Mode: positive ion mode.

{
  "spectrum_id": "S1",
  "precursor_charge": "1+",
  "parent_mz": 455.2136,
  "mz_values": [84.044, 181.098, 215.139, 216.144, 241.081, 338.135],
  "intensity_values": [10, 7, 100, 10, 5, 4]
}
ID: Likely formula C20H30N4O8 ([M+H]+, ion C20H31N4O8+). (p = 0.97). Elutes at 126 s.
Fragment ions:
  84.044 C4H6NO+
  181.098 C9H13N2O2+
  215.139 C10H19N2O3+
  241.081 C10H13N2O5+
  338.135 C15H20N3O6+
Possible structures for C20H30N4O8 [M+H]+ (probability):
  CC(C)C(NC(=O)C1CCCN1C(=O)C(CCC(=O)O)NC(=O)C1CCC(=O)N1)C(=O)O (in silico): 0.22
  none of these: 0.78

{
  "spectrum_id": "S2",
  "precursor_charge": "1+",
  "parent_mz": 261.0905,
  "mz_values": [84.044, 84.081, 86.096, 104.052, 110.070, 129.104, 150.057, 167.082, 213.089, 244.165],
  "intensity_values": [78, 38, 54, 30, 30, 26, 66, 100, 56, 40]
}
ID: Likely formula C10H16N2O4S ([M+H]+, ion C10H17N2O4S+). (p = 0.91). Elutes at 54 s.
Fragment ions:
  84.044 C4H6NO+
  84.081 C5H10N+
  86.096 C5H12N+
  104.052 C4H10NS+
  150.057 C5H12NO2S+
  167.082 C8H11N2O2+ (C2H6O2S lost)
Possible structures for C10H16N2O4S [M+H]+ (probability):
  PyroGlu-Met, CSCCC(NC(=O)C1CCC(=O)N1)C(=O)O: 0.23
  none of these: 0.77

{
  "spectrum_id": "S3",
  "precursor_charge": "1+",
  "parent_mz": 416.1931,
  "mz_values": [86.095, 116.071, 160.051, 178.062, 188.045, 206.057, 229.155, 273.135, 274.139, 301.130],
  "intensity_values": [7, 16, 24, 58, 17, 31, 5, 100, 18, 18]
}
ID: Likely formula C20H25N5O5 ([M+H]+, ion C20H26N5O5+). (p = 0.92). Elutes at 173 s.
Fragment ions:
  86.095 C5H12N+
  116.071 C5H10NO2+
  178.062 C8H8N3O2+
  188.045 C9H6N3O2+
  229.155 C11H21N2O3+
  273.135 C14H17N4O2+
  301.130 C15H17N4O3+

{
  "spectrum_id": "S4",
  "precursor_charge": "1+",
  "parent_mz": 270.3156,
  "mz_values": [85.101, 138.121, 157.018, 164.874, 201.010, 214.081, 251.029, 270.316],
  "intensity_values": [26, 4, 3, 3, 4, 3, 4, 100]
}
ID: The ion is C18H40N+. (p = 1.00). Elutes at 314 s.
Fragment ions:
  85.101 C6H13+
  270.316 C18H40N+ precursor

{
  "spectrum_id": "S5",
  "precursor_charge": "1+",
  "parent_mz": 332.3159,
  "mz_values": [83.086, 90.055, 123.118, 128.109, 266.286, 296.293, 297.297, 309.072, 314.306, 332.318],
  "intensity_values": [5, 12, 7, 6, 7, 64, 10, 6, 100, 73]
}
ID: The ion is C19H42NO3+. (p = 0.98). Elutes at 240 s.
Fragment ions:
  83.086 C6H11+
  90.055 C3H8NO2+
  296.293 C19H38NO+ (2 H2O lost)
  314.306 C19H40NO2+ (H2O lost)
  332.318 C19H42NO3+ precursor

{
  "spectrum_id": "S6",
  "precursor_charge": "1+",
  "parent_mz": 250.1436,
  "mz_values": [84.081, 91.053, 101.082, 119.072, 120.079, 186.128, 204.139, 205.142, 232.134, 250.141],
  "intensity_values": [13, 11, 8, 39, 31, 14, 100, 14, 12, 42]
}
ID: The ion is C14H20NO3+. (p = 0.99). Elutes at 127 s.
Fragment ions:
  84.081 C5H10N+
  91.053 C7H7+
  119.072 C8H9N+•
  186.128 C13H16N+ (CH2O2 + H2O lost)
  204.139 C13H18NO+ (CH2O2 lost)
  232.134 C14H18NO2+ (H2O lost)
  250.141 C14H20NO3+ precursor

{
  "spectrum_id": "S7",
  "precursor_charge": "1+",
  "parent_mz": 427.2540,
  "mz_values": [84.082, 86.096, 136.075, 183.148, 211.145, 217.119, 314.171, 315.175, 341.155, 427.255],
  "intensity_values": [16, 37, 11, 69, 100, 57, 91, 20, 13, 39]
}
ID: Likely formula C20H34N4O6 ([M+H]+, ion C20H35N4O6+). (p = 0.92). Elutes at 71 s.
Fragment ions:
  86.096 C5H12N+
  136.075 C8H10NO+
  183.148 C10H19N2O+
  211.145 C11H19N2O2+
  217.119 C9H17N2O4+
  314.171 C14H24N3O5+
  341.155 C15H23N3O6+•
  427.255 C20H35N4O6+ precursor
Possible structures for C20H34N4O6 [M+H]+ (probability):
  CC(C)CC(N)C(=O)N1CCCC1C(=O)N1CCCC1C(=O)NC(C(=O)O)C(C)O (in silico): 0.12
  CCC(C)C(N)C(=O)N1CCCC1C(=O)N1CCCC1C(=O)NC(C(=O)O)C(C)O (in silico): 0.08
  none of these: 0.80

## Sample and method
Source given for the study: Homo sapiens
Mass spectrometer: maXis
Study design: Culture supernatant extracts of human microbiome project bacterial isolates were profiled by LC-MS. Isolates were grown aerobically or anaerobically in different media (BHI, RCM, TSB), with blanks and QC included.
Material: culture supernatant
Strain: Bacteroides cellulosilyticus CL02T12C19
Extract: SPE, 100% methanol elution
Method: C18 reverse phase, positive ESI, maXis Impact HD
Setting: anaerobic
Medium: tryptic soy broth
Data set: HMP cultures full set
Tags: bacteria, cultures, gut
